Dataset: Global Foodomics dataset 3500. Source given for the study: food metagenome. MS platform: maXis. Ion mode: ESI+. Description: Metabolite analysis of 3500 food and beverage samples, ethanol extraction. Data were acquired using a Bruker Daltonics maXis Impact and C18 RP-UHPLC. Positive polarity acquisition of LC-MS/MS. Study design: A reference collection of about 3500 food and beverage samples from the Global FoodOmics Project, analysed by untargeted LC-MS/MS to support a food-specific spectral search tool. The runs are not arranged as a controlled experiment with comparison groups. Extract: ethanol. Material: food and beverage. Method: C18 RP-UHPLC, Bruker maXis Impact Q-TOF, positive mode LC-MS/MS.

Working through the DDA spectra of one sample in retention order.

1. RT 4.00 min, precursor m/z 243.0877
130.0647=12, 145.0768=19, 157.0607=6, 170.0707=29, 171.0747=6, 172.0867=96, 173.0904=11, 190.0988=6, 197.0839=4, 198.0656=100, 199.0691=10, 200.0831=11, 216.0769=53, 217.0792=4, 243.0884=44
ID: Peaks explained: 216.0769 C11H10N3O2+, 198.0656 C11H8N3O+, 172.0867 C10H10N3+, 170.0707 C10H8N3+, 145.0768 C9H9N2+, 130.0647 C9H8N+. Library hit: lumichrome; C12H10N4O2; [M+H]+; c12nc(O)nc(O)c1nc1cc(C)c(C)cc1n2.

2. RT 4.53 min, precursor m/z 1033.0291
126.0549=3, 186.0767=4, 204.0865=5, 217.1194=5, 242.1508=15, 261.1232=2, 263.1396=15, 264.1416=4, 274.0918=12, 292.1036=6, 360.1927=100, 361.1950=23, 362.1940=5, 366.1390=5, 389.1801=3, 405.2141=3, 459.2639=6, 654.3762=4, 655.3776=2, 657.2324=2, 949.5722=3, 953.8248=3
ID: Not annotated.

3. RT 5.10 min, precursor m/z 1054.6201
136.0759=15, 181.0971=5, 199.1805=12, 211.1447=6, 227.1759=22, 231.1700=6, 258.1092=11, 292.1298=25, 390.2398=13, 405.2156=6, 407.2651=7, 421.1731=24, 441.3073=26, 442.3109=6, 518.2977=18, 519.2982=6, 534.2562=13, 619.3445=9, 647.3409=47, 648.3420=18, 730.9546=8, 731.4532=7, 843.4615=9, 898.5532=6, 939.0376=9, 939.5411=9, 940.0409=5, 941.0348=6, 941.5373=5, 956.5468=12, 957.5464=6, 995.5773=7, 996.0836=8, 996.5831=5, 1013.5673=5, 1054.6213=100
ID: Unknown.

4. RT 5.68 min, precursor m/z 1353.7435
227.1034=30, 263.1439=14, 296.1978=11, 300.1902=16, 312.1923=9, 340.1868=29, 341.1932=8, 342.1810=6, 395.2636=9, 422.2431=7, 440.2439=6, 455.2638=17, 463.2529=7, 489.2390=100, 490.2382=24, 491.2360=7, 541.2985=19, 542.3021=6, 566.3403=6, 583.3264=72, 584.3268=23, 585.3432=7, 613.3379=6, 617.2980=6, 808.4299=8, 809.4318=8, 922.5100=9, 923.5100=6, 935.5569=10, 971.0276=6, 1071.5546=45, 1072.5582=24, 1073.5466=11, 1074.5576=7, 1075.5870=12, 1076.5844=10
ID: Not annotated.

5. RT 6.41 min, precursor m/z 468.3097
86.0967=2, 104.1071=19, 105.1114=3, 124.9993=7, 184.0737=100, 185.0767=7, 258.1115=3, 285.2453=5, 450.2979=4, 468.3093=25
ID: Assigned ions: 450.2979 C22H45NO6P+, 184.0737 C5H15NO4P+, 124.9993 C2H6O4P+, 104.1071 C5H14NO+. Level 3: LPC 14:0 | C22H46NO7P | [M+H]+.

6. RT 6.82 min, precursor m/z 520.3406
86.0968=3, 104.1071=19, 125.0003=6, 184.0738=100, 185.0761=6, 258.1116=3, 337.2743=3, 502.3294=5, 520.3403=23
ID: Lipid: LPC 18:2 (C26H50NO7P, [M+H]+).

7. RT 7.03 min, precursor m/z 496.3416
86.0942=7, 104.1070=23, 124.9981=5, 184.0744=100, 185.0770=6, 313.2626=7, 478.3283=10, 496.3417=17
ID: Lipid: LPC 16:0 (C24H50NO7P, [M+H]+).

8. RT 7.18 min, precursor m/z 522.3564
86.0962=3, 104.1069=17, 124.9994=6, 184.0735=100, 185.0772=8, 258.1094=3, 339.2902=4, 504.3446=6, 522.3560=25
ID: Lipid: LPC 18:1 (C26H52NO7P, [M+H]+).
